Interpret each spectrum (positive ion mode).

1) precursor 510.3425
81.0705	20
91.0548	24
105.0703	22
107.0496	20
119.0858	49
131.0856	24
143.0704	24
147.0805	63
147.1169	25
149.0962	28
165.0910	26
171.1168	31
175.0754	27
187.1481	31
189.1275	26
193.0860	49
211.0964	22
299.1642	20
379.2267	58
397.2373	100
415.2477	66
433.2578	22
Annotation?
Ion formula C28H48NO7+; adduct and structure open. tR 10.6 min.
Peak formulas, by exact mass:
- 415.2477: C25H35O5+
- 397.2373: C25H33O4+
- 379.2267: C25H31O3+
- 211.0964: C11H15O4+
- 193.0860: C11H13O3+
- 189.1275: C13H17O+
- 187.1481: C14H19+
- 175.0754: C11H11O2+
- 171.1168: C13H15+
- 165.0910: C10H13O2+
- 149.0962: C10H13O+
- 147.1169: C11H15+
- 147.0805: C10H11O+
- 143.0704: C7H11O3+
- 131.0856: C10H11+
- 119.0858: C9H11+
- 107.0496: C7H7O+
- 105.0703: C8H9+
- 91.0548: C7H7+
- 81.0705: C6H9+

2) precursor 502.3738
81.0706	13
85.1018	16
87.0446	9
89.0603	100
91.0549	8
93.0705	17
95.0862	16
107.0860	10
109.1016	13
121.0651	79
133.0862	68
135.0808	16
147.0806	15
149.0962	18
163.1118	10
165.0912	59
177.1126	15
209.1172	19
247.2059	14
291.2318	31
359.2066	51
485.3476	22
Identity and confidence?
Ion formula C27H52NO7+; adduct and structure open. Class: Benzene and substituted derivatives. tR 10.7 min.
Peak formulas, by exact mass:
- 485.3476: C27H49O7+
- 359.2066: C18H31O7+
- 247.2059: C17H27O+
- 209.1172: C12H17O3+
- 165.0912: C10H13O2+
- 163.1118: C11H15O+
- 149.0962: C10H13O+
- 147.0806: C10H11O+
- 121.0651: C8H9O+
- 109.1016: C8H13+
- 107.0860: C8H11+
- 95.0862: C7H11+
- 93.0705: C7H9+
- 91.0549: C7H7+
- 87.0446: C4H7O2+
- 85.1018: C6H13+
- 81.0706: C6H9+

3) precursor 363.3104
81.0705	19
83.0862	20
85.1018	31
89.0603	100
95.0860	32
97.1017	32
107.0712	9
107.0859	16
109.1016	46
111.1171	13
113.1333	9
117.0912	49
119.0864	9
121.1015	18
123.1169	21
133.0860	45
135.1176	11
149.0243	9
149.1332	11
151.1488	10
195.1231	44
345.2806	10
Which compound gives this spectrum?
C20H43O5+; most likely C20H42O5 as [M+H]+. No structure assigned. Class: Organooxygen compounds. tR 10.8 min.
Peak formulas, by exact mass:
- 195.1231: C8H19O5+
- 151.1488: C11H19+
- 149.1332: C11H17+
- 135.1176: C10H15+
- 123.1169: C9H15+
- 119.0864: C9H11+
- 117.0912: C6H13O2+
- 113.1333: C8H17+
- 111.1171: C8H15+
- 109.1016: C8H13+
- 107.0859: C8H11+
- 107.0712: C4H11O3+
- 97.1017: C7H13+
- 95.0860: C7H11+
- 85.1018: C6H13+
- 83.0862: C6H11+
- 81.0705: C6H9+

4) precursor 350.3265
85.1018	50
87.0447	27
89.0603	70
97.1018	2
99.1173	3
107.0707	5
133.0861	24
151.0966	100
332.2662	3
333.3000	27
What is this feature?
C19H44NO4+; most likely C19H40O4 as [M+NH4]+. No structure assigned. Class: Organooxygen compounds. tR 10.8 min.
Peak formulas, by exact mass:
- 333.3000: C19H41O4+
- 151.0966: C6H15O4+
- 107.0707: C4H11O3+
- 87.0447: C4H7O2+
- 85.1018: C6H13+
Ranked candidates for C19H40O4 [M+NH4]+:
- 2-[2-(2-tridecoxyethoxy)ethoxy]ethanol, CCCCCCCCCCCCCOCCOCCOCCO (0.46)
- 2-[2-[2-(11-methyldodecoxy)ethoxy]ethoxy]ethanol, CC(C)CCCCCCCCCCOCCOCCOCCO (0.05)
- CCCCCCCCCCCCOCCCOCCOCCO (in silico) (0.03)
- other (0.46)

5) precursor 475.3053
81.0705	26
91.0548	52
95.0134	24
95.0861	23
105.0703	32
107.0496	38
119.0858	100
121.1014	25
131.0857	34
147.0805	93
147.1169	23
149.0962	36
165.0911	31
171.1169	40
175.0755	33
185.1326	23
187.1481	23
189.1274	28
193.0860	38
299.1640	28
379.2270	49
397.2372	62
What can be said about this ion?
Ion formula C28H43O6+; adduct and structure open. tR 10.9 min.
Peak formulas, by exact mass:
- 397.2372: C25H33O4+
- 379.2270: C25H31O3+
- 299.1640: C19H23O3+
- 193.0860: C11H13O3+
- 189.1274: C13H17O+
- 187.1481: C14H19+
- 185.1326: C14H17+
- 175.0755: C11H11O2+
- 171.1169: C13H15+
- 165.0911: C10H13O2+
- 149.0962: C10H13O+
- 147.1169: C11H15+
- 147.0805: C10H11O+
- 131.0857: C10H11+
- 119.0858: C9H11+
- 107.0496: C7H7O+
- 105.0703: C8H9+
- 95.0861: C7H11+
- 95.0134: C5H3O2+
- 91.0548: C7H7+
- 81.0705: C6H9+

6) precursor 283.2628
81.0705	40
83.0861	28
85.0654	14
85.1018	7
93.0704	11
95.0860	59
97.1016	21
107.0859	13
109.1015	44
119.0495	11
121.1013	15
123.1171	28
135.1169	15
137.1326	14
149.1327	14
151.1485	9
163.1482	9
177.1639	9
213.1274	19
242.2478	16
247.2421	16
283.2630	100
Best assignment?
Tentative: FA 18:1 (C18H34O2, [M+H]+). (fatty acid). tR 10.9 min.
Peak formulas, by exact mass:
- 283.2630: precursor
- 247.2421: C18H31+
- 151.1485: C11H19+
- 149.1327: C11H17+
- 137.1326: C10H17+
- 135.1169: C10H15+
- 123.1171: C9H15+
- 109.1015: C8H13+
- 107.0859: C8H11+
- 97.1016: C7H13+
- 95.0860: C7H11+
- 93.0704: C7H9+
- 85.1018: C6H13+
- 85.0654: C5H9O+
- 83.0861: C6H11+
- 81.0705: C6H9+

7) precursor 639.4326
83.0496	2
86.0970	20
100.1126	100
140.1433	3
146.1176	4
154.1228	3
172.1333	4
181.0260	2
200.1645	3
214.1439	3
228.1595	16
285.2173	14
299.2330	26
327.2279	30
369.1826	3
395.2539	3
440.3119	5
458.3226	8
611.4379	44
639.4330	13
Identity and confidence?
C33H59N4O8+; most likely C33H58N4O8 as [M+H]+. No structure assigned. Class: Peptidomimetics. tR 10.9 min.
Peak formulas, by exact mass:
- 639.4330: precursor
- 611.4379: C32H59N4O7+
- 458.3226: C23H44N3O6+
- 440.3119: C23H42N3O5+
- 327.2279: C17H31N2O4+
- 299.2330: C16H31N2O3+
- 285.2173: C15H29N2O3+
- 228.1595: C12H22NO3+
- 172.1333: C9H18NO2+
- 146.1176: C7H16NO2+
- 100.1126: C6H14N+
- 86.0970: C5H12N+
Ranked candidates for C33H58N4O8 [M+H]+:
- Sporidesmolide-I, CC(C)CC1N=C(O)C(C(C)C)N=C(O)C(C(C)C)OC(=O)C(CC(C)C)N(C)C(=O)C(C(C)C)N=C(O)C(C(C)C)OC1=O (0.30)
- CC(C)CC1NC(=O)C(C(C)C)NC(=O)CC(C)COC(=O)C(CC(C)C)N(C)C(=O)C(C(C)C)NC(=O)C(C(C)C)OC1=O (0.15)
- other (0.55)

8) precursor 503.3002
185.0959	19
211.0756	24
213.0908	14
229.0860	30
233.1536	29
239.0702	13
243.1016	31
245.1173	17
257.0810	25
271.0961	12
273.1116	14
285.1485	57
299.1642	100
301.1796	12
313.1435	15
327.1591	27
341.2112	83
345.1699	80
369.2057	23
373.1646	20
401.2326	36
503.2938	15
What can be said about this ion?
Ion formula C29H43O7+; adduct and structure open. tR 11.0 min.
Peak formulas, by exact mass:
- 401.2326: C24H33O5+
- 373.1646: C21H25O6+
- 369.2057: C23H29O4+
- 345.1699: C20H25O5+
- 341.2112: C22H29O3+
- 327.1591: C20H23O4+
- 313.1435: C19H21O4+
- 301.1796: C19H25O3+
- 299.1642: C19H23O3+
- 285.1485: C18H21O3+
- 257.0810: C15H13O4+
- 245.1173: C15H17O3+
- 243.1016: C15H15O3+
- 239.0702: C15H11O3+
- 233.1536: C15H21O2+
- 229.0860: C14H13O3+
- 213.0908: C14H13O2+
- 211.0756: C14H11O2+
- 185.0959: C13H13O+

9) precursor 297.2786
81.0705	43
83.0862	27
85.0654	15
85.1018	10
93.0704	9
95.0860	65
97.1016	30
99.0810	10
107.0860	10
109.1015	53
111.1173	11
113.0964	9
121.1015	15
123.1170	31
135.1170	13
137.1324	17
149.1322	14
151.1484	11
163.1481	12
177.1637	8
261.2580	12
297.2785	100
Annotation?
C19H37O2+; most likely C19H36O2 as [M+H]+. No structure assigned. tR 11.1 min.
Peak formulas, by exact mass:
- 297.2785: precursor
- 261.2580: C19H33+
- 163.1481: C12H19+
- 151.1484: C11H19+
- 149.1322: C11H17+
- 137.1324: C10H17+
- 135.1170: C10H15+
- 123.1170: C9H15+
- 113.0964: C7H13O+
- 111.1173: C8H15+
- 109.1015: C8H13+
- 107.0860: C8H11+
- 99.0810: C6H11O+
- 97.1016: C7H13+
- 95.0860: C7H11+
- 93.0704: C7H9+
- 85.1018: C6H13+
- 85.0654: C5H9O+
- 83.0862: C6H11+
- 81.0705: C6H9+

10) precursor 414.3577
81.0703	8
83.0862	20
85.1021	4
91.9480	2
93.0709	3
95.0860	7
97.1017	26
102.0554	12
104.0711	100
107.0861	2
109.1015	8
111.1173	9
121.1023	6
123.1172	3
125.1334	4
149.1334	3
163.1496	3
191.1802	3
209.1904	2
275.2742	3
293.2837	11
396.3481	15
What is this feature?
Ion formula C24H48NO4+; adduct and structure open. Class: Carboxylic acids and derivatives. tR 11.2 min.
Peak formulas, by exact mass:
- 396.3481: C24H46NO3+
- 293.2837: C20H37O+
- 125.1334: C9H17+
- 111.1173: C8H15+
- 109.1015: C8H13+
- 104.0711: C4H10NO2+
- 102.0554: C4H8NO2+
- 97.1017: C7H13+
- 95.0860: C7H11+
- 85.1021: C6H13+
- 83.0862: C6H11+
- 81.0703: C6H9+

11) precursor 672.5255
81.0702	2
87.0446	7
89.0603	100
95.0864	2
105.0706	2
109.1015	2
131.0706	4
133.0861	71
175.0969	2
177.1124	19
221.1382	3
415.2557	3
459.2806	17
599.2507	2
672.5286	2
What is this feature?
C34H74NO11+; most likely C34H70O11 as [M+NH4]+. No structure assigned. Class: Organooxygen compounds. tR 11.2 min.
Peak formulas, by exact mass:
- 672.5286: precursor
- 459.2806: C20H43O11+
- 177.1124: C8H17O4+
- 133.0861: C6H13O3+
- 89.0603: C4H9O2+
- 87.0446: C4H7O2+
Ranked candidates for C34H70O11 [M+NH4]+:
- CCCCCCCCCCCCCCOCCOCCOCCOCCOCCOCCOCCOCCOCCOCCO (0.28)
- CCCCCCCCCCCCC(C)OCCOCCOCCOCCOCCOCCOCCOCCOCCOCCO (in silico) (0.05)
- other (0.67)

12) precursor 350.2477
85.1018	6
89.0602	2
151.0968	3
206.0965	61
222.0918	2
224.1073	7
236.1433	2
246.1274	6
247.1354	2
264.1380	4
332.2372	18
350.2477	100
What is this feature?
Ion formula C24H32NO+; adduct and structure open. tR 11.2 min.
Peak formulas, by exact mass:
- 350.2477: precursor
- 332.2372: C24H30N+
- 264.1380: C18H18NO+
- 224.1073: C15H14NO+
- 206.0965: C15H12N+
- 85.1018: C6H13+

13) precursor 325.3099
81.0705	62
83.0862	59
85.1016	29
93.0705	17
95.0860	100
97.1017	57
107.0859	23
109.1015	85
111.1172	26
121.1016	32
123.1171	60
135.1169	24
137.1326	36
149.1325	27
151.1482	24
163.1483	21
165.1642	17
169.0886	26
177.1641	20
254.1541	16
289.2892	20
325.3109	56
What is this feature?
C21H41O2+; most likely C21H40O2 as [M+H]+. No structure assigned. tR 11.3 min.
Peak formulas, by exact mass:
- 325.3109: precursor
- 289.2892: C21H37+
- 177.1641: C13H21+
- 165.1642: C12H21+
- 163.1483: C12H19+
- 151.1482: C11H19+
- 149.1325: C11H17+
- 137.1326: C10H17+
- 135.1169: C10H15+
- 123.1171: C9H15+
- 111.1172: C8H15+
- 109.1015: C8H13+
- 107.0859: C8H11+
- 97.1017: C7H13+
- 95.0860: C7H11+
- 93.0705: C7H9+
- 85.1016: C6H13+
- 83.0862: C6H11+
- 81.0705: C6H9+

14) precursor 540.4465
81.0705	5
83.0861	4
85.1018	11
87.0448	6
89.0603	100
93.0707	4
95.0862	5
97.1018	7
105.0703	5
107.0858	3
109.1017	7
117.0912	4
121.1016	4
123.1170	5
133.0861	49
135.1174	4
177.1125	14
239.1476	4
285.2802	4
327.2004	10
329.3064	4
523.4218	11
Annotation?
C28H62NO8+; most likely C28H58O8 as [M+NH4]+. No structure assigned. Class: Organooxygen compounds. tR 11.3 min.
Peak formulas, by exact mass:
- 523.4218: C28H59O8+
- 285.2802: C18H37O2+
- 123.1170: C9H15+
- 117.0912: C6H13O2+
- 109.1017: C8H13+
- 105.0703: C8H9+
- 97.1018: C7H13+
- 95.0862: C7H11+
- 87.0448: C4H7O2+
- 85.1018: C6H13+
- 83.0861: C6H11+
- 81.0705: C6H9+
Ranked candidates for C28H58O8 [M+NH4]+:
- CCCCCCCCCCCCCCOCCOCCOCCOCCOCCOCCOCCO (0.52)
- other (0.48)

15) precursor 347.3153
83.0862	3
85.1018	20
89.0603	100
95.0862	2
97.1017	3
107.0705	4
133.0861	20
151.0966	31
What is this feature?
Ion formula C20H43O4+; adduct and structure open. Class: Organooxygen compounds. tR 11.3 min.
Peak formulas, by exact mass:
- 151.0966: C6H15O4+
- 107.0705: C4H11O3+
- 85.1018: C6H13+

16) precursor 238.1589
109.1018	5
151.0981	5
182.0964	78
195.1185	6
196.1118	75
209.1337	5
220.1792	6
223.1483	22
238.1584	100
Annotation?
Ion formula C17H20N+; adduct and structure open. tR 11.4 min.
Peak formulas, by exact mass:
- 238.1584: precursor
- 209.1337: C16H17+
- 196.1118: C14H14N+
- 182.0964: C13H12N+
- 109.1018: C8H13+

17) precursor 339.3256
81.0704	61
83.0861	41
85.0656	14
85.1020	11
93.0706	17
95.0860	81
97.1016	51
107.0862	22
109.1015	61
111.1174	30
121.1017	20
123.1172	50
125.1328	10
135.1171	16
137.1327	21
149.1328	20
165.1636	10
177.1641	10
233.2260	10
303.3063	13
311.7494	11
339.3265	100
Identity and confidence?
C22H43O2+; most likely C22H42O2 as [M+H]+. No structure assigned. tR 11.5 min.
Peak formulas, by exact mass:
- 339.3265: precursor
- 303.3063: C22H39+
- 177.1641: C13H21+
- 165.1636: C12H21+
- 149.1328: C11H17+
- 137.1327: C10H17+
- 135.1171: C10H15+
- 125.1328: C9H17+
- 123.1172: C9H15+
- 111.1174: C8H15+
- 109.1015: C8H13+
- 107.0862: C8H11+
- 97.1016: C7H13+
- 95.0860: C7H11+
- 93.0706: C7H9+
- 85.1020: C6H13+
- 85.0656: C5H9O+
- 83.0861: C6H11+
- 81.0704: C6H9+

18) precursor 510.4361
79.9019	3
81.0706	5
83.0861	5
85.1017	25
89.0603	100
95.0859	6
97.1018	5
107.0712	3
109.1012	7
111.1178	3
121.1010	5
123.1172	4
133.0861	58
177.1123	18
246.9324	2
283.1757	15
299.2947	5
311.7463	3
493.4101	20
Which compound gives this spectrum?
C27H60NO7+; most likely C27H56O7 as [M+NH4]+. No structure assigned. Class: Organooxygen compounds. tR 11.5 min.
Peak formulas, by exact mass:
- 493.4101: C27H57O7+
- 283.1757: C12H27O7+
- 109.1012: C8H13+
- 97.1018: C7H13+
- 95.0859: C7H11+
- 85.1017: C6H13+
- 83.0861: C6H11+
- 81.0706: C6H9+
Ranked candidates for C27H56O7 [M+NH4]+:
- CCCCCCCCCCCCCCCOCCOCCOCCOCCOCCOCCO (0.50)
- other (0.50)

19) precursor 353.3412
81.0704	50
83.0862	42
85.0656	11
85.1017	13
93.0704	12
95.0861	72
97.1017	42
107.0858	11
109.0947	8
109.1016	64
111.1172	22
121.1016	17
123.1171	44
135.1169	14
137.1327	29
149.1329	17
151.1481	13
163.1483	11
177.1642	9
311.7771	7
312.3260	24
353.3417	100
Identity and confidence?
C23H45O2+; most likely C23H44O2 as [M+H]+. No structure assigned. tR 11.7 min.
Peak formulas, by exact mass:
- 353.3417: precursor
- 177.1642: C13H21+
- 163.1483: C12H19+
- 151.1481: C11H19+
- 149.1329: C11H17+
- 137.1327: C10H17+
- 135.1169: C10H15+
- 123.1171: C9H15+
- 111.1172: C8H15+
- 109.1016: C8H13+
- 107.0858: C8H11+
- 97.1017: C7H13+
- 95.0861: C7H11+
- 93.0704: C7H9+
- 85.1017: C6H13+
- 85.0656: C5H9O+
- 83.0862: C6H11+
- 81.0704: C6H9+

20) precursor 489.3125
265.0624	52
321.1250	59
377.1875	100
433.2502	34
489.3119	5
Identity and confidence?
C29H46O4P+; most likely C29H45O4P as [M+H]+. No structure assigned. Class: Organic phosphoric acids and derivatives. tR 11.9 min.
Peak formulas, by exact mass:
- 489.3119: precursor
- 433.2502: C25H38O4P+
- 377.1875: C21H30O4P+
- 321.1250: C17H22O4P+
- 265.0624: C13H14O4P+
Ranked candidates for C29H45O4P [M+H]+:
- bis(2,4-ditert-butylphenyl) methyl phosphate, COP(=O)(Oc1ccc(C(C)(C)C)cc1C(C)(C)C)Oc1ccc(C(C)(C)C)cc1C(C)(C)C (0.30)
- Cc1cc(C(C)(C)C)c(OP(=O)(O)Oc2ccc(C(C)(C)C)cc2C(C)(C)C)c(C(C)(C)C)c1 (in silico) (0.08)
- other (0.62)

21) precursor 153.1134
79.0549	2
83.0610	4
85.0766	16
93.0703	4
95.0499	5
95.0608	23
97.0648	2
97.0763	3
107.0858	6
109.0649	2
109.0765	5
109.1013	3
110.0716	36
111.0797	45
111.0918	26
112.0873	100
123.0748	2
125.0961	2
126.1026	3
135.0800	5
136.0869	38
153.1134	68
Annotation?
Ion formula C7H13N4+; adduct and structure open. tR 12.1 min.
Peak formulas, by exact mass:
- 153.1134: precursor
- 136.0869: C7H10N3+
- 112.0873: C5H10N3+
- 111.0918: C6H11N2+
- 110.0716: C5H8N3+
- 109.0765: C6H9N2+
- 95.0608: C5H7N2+
- 85.0766: C4H9N2+

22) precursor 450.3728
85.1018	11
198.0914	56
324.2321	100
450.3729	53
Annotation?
Ion formula probably C31H48NO+. tR 12.7 min.
Peak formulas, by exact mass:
- 450.3729: precursor
- 324.2321: C22H30NO+
- 198.0914: C13H12NO+
- 85.1018: C6H13+
Ranked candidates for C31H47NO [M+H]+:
- 1-(4-nonoxyphenyl)-N-(4-nonylphenyl)methanimine, CCCCCCCCCOc1ccc(C=Nc2ccc(CCCCCCCCC)cc2)cc1 (0.04)
- CC(C)CC(C)CC(C)c1ccc2c(c1)COc1cc(C(C)CC(C)CC(C)C)ccc1N2 (0.03)
- CCCCCCC(C)(C)c1ccc(N(C=O)c2ccc(C(C)(C)CCCCCC)cc2)cc1 (in silico) (0.03)
- other (0.90)

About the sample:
Organism listed for the study: Lingulodinium
MS platform: Q Exactive
Study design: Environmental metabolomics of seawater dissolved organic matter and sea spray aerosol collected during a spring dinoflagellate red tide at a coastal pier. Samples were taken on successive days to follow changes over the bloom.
Method: positive mode
Setting: coastal pier, red tide bloom
Material: sea spray aerosol (PPL extracted)
Project: Environmental Metabolomics from Red Tide, Spring 2020 at Scripps Pier (San Diego, Southern California), TOM + SSA
Keywords: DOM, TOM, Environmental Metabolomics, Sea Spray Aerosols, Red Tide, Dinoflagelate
